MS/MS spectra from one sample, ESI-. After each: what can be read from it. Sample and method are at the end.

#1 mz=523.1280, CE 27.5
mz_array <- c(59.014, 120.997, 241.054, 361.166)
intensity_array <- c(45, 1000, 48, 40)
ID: Formula only (level 4): C24H28O11S, [M-H]-.
Fragment ions: 361.166: C20H25O6- (loss of C4H2O5S); 241.054: C11H13O4S-; 120.997: C3H5O3S-; 59.014: C2H3O2-

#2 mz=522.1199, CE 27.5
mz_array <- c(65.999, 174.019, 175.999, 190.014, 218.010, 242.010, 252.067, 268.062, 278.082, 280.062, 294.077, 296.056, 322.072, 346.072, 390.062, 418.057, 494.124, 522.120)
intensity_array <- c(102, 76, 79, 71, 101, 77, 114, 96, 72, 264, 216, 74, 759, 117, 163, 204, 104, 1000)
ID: Likely formula C30H21NO8 ([M-H]-, ion C30H20NO8-). Estimated probability 0.99.
Fragment ions: 522.120: C30H20NO8- (precursor); 494.124: C29H20NO7- (loss of CO); 418.057: C22H12NO8- (loss of C8H8); 390.062: C21H12NO7- (loss of C9H8O); 346.072: C20H12NO5- (loss of C10H8O3); 322.072: C18H12NO5-; 296.056: C16H10NO5-; 294.077: C17H12NO4-; 280.062: C16H10NO4-; 278.082: C17H12NO3-; 268.062: C15H10NO4-; 252.067: C15H10NO3-; 65.999: C3NO-

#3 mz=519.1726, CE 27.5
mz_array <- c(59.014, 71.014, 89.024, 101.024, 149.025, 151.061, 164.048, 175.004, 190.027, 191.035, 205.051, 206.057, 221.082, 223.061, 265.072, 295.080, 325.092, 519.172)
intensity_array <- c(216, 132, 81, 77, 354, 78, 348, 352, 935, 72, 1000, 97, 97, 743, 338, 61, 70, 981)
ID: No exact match. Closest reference: Sibiricose A1, COc1cc(C=CC(=O)OCC2OC(OC3(CO)OC(CO)C(O)C3O)C(O)C(O)C2O)cc(OC)c1O ([M-H]- 547.1668), shifted by -27.9949 (-CO). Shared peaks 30, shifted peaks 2. That gives C22H32O14 ([M-H]-).
Fragment ions: 519.172: C22H31O14- (precursor); 325.092: C15H17O8- (loss of C7H14O6); 265.072: C13H13O6-; 223.061: C11H11O5-; 221.082: C12H13O4-; 205.051: C11H9O4-; 191.035: C10H7O4-; 190.027: C10H6O4-•; 164.048: C9H8O3-•; 149.025: C8H5O3-; 101.024: C4H5O3-; 89.024: C3H5O3-; 71.014: C3H3O2-; 59.014: C2H3O2-

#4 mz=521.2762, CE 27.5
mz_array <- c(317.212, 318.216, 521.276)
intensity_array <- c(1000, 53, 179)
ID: Likely formula C28H42O9 ([M-H]-, ion C28H41O9-). Likely class: Prenol lipids. Estimated probability 0.99.
Fragment ions: 521.276: C28H41O9- (precursor); 317.212: C20H29O3-

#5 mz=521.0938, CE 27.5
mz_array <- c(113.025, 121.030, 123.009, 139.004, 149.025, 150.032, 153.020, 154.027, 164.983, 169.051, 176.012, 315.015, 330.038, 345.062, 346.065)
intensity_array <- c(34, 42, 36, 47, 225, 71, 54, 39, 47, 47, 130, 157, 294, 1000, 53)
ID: Likely formula C23H22O14 ([M-H]-, ion C23H21O14-). Likely class: Flavonoids. Estimated probability 0.99.
Fragment ions: 345.062: C17H13O8- (loss of C6H8O6); 330.038: C16H10O8-•; 169.051: C8H9O4-; 153.020: C7H5O4-; 149.025: C8H5O3-; 121.030: C7H5O2-

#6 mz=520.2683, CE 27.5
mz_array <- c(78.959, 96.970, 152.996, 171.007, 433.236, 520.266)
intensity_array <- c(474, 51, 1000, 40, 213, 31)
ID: Likely formula C24H44NO9P ([M-H]-, ion C24H43NO9P-). Likely class: Glycerophospholipids. Estimated probability 1.00.
Fragment ions: 520.266: C24H43NO9P- (precursor); 433.236: C21H38O7P- (loss of C3H5NO2); 171.007: C3H8O6P-; 152.996: C3H6O5P-; 96.970: H2O4P-; 78.959: O3P-

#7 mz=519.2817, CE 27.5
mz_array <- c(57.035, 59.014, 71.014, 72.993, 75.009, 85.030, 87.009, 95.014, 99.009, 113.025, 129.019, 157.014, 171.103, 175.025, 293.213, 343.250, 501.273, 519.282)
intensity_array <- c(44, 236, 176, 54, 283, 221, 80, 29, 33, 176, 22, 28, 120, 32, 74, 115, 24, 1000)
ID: Likely formula C25H44O11 ([M-H]-, ion C25H43O11-). Estimated probability 0.99.
Fragment ions: 519.282: C25H43O11- (precursor); 343.250: C19H35O5- (loss of C6H8O6); 293.213: C18H29O3-; 175.025: C6H7O6-; 171.103: C9H15O3-; 157.014: C6H5O5-; 129.019: C5H5O4-; 113.025: C5H5O3-; 99.009: C4H3O3-; 95.014: C5H3O2-; 87.009: C3H3O3-; 85.030: C4H5O2-; 75.009: C2H3O3-; 72.993: C2HO3-; 71.014: C3H3O2-; 59.014: C2H3O2-; 57.035: C3H5O-

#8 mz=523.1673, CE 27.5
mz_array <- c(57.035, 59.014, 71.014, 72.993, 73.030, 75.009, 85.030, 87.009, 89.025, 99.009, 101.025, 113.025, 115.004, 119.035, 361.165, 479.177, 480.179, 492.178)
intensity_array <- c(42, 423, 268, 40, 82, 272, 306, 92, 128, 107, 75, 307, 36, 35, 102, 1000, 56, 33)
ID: Ion formula C21H31O15-; adduct and structure open. Estimated probability 0.99.
Fragment ions: 479.177: C20H31O13- (loss of CO2); 113.025: C5H5O3-; 101.025: C4H5O3-; 99.009: C4H3O3-; 89.025: C3H5O3-; 87.009: C3H3O3-; 85.030: C4H5O2-; 75.009: C2H3O3-; 73.030: C3H5O2-; 72.993: C2HO3-; 71.014: C3H3O2-; 59.014: C2H3O2-; 57.035: C3H5O-

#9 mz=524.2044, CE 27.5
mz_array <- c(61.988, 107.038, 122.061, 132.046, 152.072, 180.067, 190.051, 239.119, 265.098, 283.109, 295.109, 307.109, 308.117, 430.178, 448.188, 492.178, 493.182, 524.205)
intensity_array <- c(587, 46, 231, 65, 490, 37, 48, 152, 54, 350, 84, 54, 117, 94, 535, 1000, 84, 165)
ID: Ion formula C27H30N3O8-; adduct and structure open. Likely class: Tetrapyrroles and derivatives. Estimated probability 0.97.
Fragment ions: 524.205: C27H30N3O8- (precursor); 492.178: C26H26N3O7- (loss of CH4O); 448.188: C25H26N3O5- (loss of C2H4O3); 430.178: C25H24N3O4- (loss of C2H6O4); 308.117: C18H16N2O3-•; 307.109: C18H15N2O3-; 295.109: C17H15N2O3-; 283.109: C16H15N2O3-; 265.098: C16H13N2O2-; 239.119: C15H15N2O-; 190.051: C10H8NO3-; 152.072: C8H10NO2-; 132.046: C8H6NO-; 122.061: C7H8NO-

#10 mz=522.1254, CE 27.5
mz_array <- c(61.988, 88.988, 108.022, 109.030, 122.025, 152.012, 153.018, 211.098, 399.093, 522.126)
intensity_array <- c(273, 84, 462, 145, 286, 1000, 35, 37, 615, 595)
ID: Precursor ion composition C23H24NO13-; no structure assigned.
Fragment ions: 522.126: C23H24NO13- (precursor); 399.093: C17H19O11- (loss of C6H5NO2); 152.012: C7H4O4-•; 122.025: C6H4NO2-; 109.030: C6H5O2-; 108.022: C6H4O2-•; 88.988: C2HO4-

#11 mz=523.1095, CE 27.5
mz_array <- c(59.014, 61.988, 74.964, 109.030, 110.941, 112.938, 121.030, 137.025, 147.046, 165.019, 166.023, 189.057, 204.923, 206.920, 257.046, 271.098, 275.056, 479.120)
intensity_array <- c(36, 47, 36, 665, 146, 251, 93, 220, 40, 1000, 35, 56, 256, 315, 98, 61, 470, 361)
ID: Ion formula C23H23O14-; adduct and structure open. Estimated probability 0.96.
Fragment ions: 479.120: C22H23O12- (loss of CO2); 275.056: C14H11O6-; 271.098: C16H15O4-; 257.046: C14H9O5-; 189.057: C11H9O3-; 165.019: C8H5O4-; 147.046: C9H7O2-; 137.025: C7H5O3-; 121.030: C7H5O2-; 109.030: C6H5O2-

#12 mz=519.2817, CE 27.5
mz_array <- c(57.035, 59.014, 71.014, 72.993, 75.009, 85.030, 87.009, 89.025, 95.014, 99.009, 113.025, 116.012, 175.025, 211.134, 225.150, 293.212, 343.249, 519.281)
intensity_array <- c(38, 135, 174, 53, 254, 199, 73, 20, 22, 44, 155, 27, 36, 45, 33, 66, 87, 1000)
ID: Likely formula C25H44O11 ([M-H]-, ion C25H43O11-). Estimated probability 0.99.
Fragment ions: 519.281: C25H43O11- (precursor); 343.249: C19H35O5- (loss of C6H8O6); 293.212: C18H29O3-; 225.150: C13H21O3-; 211.134: C12H19O3-; 175.025: C6H7O6-; 113.025: C5H5O3-; 99.009: C4H3O3-; 95.014: C5H3O2-; 89.025: C3H5O3-; 87.009: C3H3O3-; 85.030: C4H5O2-; 75.009: C2H3O3-; 72.993: C2HO3-; 71.014: C3H3O2-; 59.014: C2H3O2-; 57.035: C3H5O-

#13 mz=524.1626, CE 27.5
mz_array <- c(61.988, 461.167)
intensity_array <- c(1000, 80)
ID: Precursor ion composition C20H30NO15-; no structure assigned.

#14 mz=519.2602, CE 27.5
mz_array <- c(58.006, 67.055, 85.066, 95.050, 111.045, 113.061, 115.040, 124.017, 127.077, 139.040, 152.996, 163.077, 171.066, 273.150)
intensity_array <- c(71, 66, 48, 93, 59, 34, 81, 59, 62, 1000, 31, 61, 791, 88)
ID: Ion formula probably C28H39O9-. Estimated probability 0.80.
Fragment ions: 273.150: C17H21O3-; 171.066: C8H11O4-; 163.077: C10H11O2-; 139.040: C7H7O3-; 127.077: C7H11O2-; 115.040: C5H7O3-; 111.045: C6H7O2-; 95.050: C6H7O-; 85.066: C5H9O-; 67.055: C5H7-

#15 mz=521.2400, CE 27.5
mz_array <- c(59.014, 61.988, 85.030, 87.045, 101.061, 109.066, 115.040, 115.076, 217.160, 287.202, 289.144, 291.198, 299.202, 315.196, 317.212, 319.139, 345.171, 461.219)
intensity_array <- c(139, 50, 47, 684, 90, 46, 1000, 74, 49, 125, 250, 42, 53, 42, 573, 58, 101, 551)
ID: Ion formula C27H37O10-; adduct and structure open. Estimated probability 0.99.
Fragment ions: 461.219: C25H33O8- (loss of C2H4O2); 345.171: C20H25O5- (loss of C7H12O5); 317.212: C20H29O3-; 315.196: C20H27O3-; 299.202: C20H27O2-; 291.198: C18H27O3-; 289.144: C17H21O4-; 287.202: C19H27O2-; 217.160: C15H21O-; 115.076: C6H11O2-; 115.040: C5H7O3-; 109.066: C7H9O-; 101.061: C5H9O2-; 87.045: C4H7O2-; 85.030: C4H5O2-; 59.014: C2H3O2-

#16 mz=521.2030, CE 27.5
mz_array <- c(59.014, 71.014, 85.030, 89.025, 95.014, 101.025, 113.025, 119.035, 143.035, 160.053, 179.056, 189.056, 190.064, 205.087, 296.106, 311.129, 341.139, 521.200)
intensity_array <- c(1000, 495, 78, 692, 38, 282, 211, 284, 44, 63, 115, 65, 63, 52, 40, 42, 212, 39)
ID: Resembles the [M-H]- spectrum of 2-(4-Methoxyphenyl)ethyl 6-O-alpha-L-arabinopyranosyl-beta-D-glucopyranoside (COc1ccc(CCOC2OC(COC3OCC(O)C(O)C3O)C(O)C(O)C2O)cc1, m/z 445.1715); the precursor differs by +C6H4. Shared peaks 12, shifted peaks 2. Formula C26H34O11, [M-H]-. The link is tentative. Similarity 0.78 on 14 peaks.
Fragment ions: 521.200: C26H33O11- (precursor); 189.056: C11H9O3-; 143.035: C6H7O4-; 119.035: C4H7O4-; 113.025: C5H5O3-; 101.025: C4H5O3-; 95.014: C5H3O2-; 89.025: C3H5O3-; 85.030: C4H5O2-; 71.014: C3H3O2-; 59.014: C2H3O2-

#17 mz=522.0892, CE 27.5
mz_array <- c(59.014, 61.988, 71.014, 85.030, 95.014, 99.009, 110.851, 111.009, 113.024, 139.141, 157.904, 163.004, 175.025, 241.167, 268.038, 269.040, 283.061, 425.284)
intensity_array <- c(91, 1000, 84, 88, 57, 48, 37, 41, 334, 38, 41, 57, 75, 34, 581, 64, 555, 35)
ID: Level 4: C22H20NO14-.
Fragment ions: 283.061: C16H11O5-; 268.038: C15H8O5-•; 175.025: C6H7O6-; 113.024: C5H5O3-; 111.009: C5H3O3-; 99.009: C4H3O3-; 95.014: C5H3O2-; 85.030: C4H5O2-; 71.014: C3H3O2-; 59.014: C2H3O2-

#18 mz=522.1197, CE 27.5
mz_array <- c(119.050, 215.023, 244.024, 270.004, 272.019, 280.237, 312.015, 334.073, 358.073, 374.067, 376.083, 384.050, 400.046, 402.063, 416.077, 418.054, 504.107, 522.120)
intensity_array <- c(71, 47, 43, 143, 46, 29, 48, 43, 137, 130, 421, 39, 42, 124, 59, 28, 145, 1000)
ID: Best formula C23H18FN7O7 as [M-H]-; not identified further.
Fragment ions: 522.120: C23H17FN7O7- (precursor); 504.107: C23H15FN7O6- (loss of H2O); 215.023: C6H4FN4O4-; 119.050: C8H7O-

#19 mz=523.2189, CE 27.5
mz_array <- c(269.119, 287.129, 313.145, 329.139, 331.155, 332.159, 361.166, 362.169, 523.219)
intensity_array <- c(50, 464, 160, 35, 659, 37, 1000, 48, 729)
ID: Likely formula C26H36O11 ([M-H]-, ion C26H35O11-). Likely class: Prenol lipids. Estimated probability 0.99.
Fragment ions: 523.219: C26H35O11- (precursor); 361.166: C20H25O6- (loss of C6H10O5); 331.155: C19H23O5- (loss of C7H12O6); 313.145: C19H21O4-; 287.129: C17H19O4-; 269.119: C17H17O3-

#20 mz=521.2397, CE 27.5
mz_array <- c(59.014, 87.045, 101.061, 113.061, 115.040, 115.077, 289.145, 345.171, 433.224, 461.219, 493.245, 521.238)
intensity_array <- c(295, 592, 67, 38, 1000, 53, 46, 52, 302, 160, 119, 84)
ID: Ion formula C27H37O10-; adduct and structure open. Estimated probability 0.99.
Fragment ions: 521.238: C27H37O10- (precursor); 493.245: C26H37O9- (loss of CO); 461.219: C25H33O8- (loss of C2H4O2); 433.224: C24H33O7- (loss of C3H4O3); 345.171: C20H25O5- (loss of C7H12O5); 289.145: C17H21O4-; 115.077: C6H11O2-; 115.040: C5H7O3-; 101.061: C5H9O2-; 87.045: C4H7O2-; 59.014: C2H3O2-

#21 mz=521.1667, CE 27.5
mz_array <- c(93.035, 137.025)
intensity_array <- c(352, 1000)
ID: Likely formula C25H30O12 ([M-H]-, ion C25H29O12-). Estimated probability 0.97.
Fragment ions: 137.025: C7H5O3-; 93.035: C6H5O-
Structure candidates for C25H30O12 [M-H]-, most likely first: 6% O=C(OCC1(O)COC(OC2C(OCc3ccccc3)OC(CO)C(O)C2O)C1O)c1ccc(O)cc1 (in silico); 4% O=C(OCc1ccccc1)c1ccccc1OC1OC(CO)C(O)C(O)C1OC1OCC(O)(CO)C1O; 90% other

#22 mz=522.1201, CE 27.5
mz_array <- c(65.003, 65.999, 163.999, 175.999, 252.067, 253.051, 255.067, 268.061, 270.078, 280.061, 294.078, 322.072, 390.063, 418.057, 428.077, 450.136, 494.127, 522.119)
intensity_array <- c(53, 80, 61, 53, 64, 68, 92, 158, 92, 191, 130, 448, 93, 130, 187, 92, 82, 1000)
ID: Likely formula C30H21NO8 ([M-H]-, ion C30H20NO8-). Estimated probability 0.97.
Fragment ions: 522.119: C30H20NO8- (precursor); 494.127: C29H20NO7- (loss of CO); 450.136: C28H20NO5- (loss of C2O3); 428.077: C24H14NO7- (loss of C6H6O); 418.057: C22H12NO8- (loss of C8H8); 390.063: C21H12NO7- (loss of C9H8O); 322.072: C18H12NO5-; 294.078: C17H12NO4-; 280.061: C16H10NO4-; 270.078: C15H12NO4-; 268.061: C15H10NO4-; 255.067: C15H11O4-; 253.051: C15H9O4-; 252.067: C15H10NO3-; 65.999: C3NO-; 65.003: C4HO-

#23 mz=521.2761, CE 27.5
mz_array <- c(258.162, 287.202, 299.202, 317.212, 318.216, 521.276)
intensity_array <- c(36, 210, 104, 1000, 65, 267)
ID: Likely formula C28H42O9 ([M-H]-, ion C28H41O9-). Likely class: Prenol lipids. Estimated probability 0.96.
Fragment ions: 521.276: C28H41O9- (precursor); 317.212: C20H29O3-; 299.202: C20H27O2-; 287.202: C19H27O2-

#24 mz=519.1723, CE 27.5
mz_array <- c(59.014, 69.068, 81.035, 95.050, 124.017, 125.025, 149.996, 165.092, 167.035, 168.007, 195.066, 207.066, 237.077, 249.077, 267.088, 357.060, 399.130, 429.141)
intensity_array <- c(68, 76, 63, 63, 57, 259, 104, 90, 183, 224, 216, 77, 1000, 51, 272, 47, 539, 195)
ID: Ion formula C22H31O14-; adduct and structure open. Likely class: Organooxygen compounds. Estimated probability 1.00.
Fragment ions: 429.141: C19H25O11- (loss of C3H6O3); 399.130: C18H23O10- (loss of C4H8O4); 267.088: C13H15O6-; 249.077: C13H13O5-; 237.077: C12H13O5-; 207.066: C11H11O4-; 195.066: C10H11O4-; 168.007: C7H4O5-•; 167.035: C8H7O4-; 165.092: C10H13O2-; 125.025: C6H5O3-; 95.050: C6H7O-; 81.035: C5H5O-; 59.014: C2H3O2-

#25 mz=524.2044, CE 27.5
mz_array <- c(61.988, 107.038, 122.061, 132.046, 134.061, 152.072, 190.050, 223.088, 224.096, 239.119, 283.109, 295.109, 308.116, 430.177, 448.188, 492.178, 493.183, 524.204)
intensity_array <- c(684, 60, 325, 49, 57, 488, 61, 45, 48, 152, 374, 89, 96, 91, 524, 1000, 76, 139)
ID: Ion formula C27H30N3O8-; adduct and structure open. Likely class: Tetrapyrroles and derivatives. Estimated probability 0.97.
Fragment ions: 524.204: C27H30N3O8- (precursor); 492.178: C26H26N3O7- (loss of CH4O); 448.188: C25H26N3O5- (loss of C2H4O3); 430.177: C25H24N3O4- (loss of C2H6O4); 295.109: C17H15N2O3-; 283.109: C16H15N2O3-; 239.119: C15H15N2O-; 223.088: C14H11N2O-; 190.050: C10H8NO3-; 152.072: C8H10NO2-; 134.061: C8H8NO-; 132.046: C8H6NO-; 122.061: C7H8NO-

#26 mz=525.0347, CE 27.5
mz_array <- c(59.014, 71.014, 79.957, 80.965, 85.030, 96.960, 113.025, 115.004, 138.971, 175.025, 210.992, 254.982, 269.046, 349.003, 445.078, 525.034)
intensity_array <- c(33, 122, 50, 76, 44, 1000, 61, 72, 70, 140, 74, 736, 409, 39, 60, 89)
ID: Ion formula C21H17O14S-; adduct and structure open. Likely class: Flavonoids. Estimated probability 0.99.
Fragment ions: 525.034: C21H17O14S- (precursor); 445.078: C21H17O11- (loss of SO3); 269.046: C15H9O5-; 254.982: C6H7O9S-; 210.992: C5H7O7S-; 175.025: C6H7O6-; 138.971: C2H3O5S-; 115.004: C4H3O4-; 113.025: C5H5O3-; 96.960: HO4S-; 85.030: C4H5O2-; 80.965: HO3S-; 71.014: C3H3O2-

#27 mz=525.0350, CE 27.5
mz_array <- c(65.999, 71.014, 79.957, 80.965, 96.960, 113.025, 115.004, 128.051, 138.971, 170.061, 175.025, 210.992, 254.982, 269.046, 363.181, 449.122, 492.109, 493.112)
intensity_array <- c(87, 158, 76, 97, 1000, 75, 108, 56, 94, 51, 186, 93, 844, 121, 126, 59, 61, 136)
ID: Likely formula C21H18O14S ([M-H]-, ion C21H17O14S-). Likely class: Flavonoids. Estimated probability 0.95.
Fragment ions: 269.046: C15H9O5-; 254.982: C6H7O9S-; 210.992: C5H7O7S-; 175.025: C6H7O6-; 138.971: C2H3O5S-; 115.004: C4H3O4-; 113.025: C5H5O3-; 96.960: HO4S-; 80.965: HO3S-; 71.014: C3H3O2-

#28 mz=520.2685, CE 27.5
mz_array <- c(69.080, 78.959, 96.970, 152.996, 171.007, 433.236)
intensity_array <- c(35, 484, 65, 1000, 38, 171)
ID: Likely formula C24H44NO9P ([M-H]-, ion C24H43NO9P-). Likely class: Glycerophospholipids. Estimated probability 1.00.
Fragment ions: 433.236: C21H38O7P- (loss of C3H5NO2); 152.996: C3H6O5P-; 96.970: H2O4P-; 78.959: O3P-

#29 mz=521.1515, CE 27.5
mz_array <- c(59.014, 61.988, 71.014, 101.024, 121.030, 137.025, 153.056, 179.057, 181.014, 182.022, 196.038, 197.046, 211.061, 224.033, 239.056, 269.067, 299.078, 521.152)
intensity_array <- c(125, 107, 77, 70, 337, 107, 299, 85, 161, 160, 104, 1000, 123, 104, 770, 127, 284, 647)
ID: Ion formula C21H29O15-; adduct and structure open. Likely class: Tannins. Estimated probability 0.99.
Fragment ions: 521.152: C21H29O15- (precursor); 299.078: C13H15O8-; 269.067: C12H13O7-; 239.056: C11H11O6-; 224.033: C10H8O6-•; 211.061: C10H11O5-; 197.046: C9H9O5-; 196.038: C9H8O5-•; 182.022: C8H6O5-•; 181.014: C8H5O5-; 179.057: C6H11O6-; 153.056: C8H9O3-; 137.025: C7H5O3-; 121.030: C7H5O2-; 101.024: C4H5O3-; 71.014: C3H3O2-; 59.014: C2H3O2-

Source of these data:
Organism listed for the study: Scutellaria barbata
Mass spectrometer: Q Exactive
Project: Reference metabolome of Scutellaria barbata, several tissues, redundant spectra removed
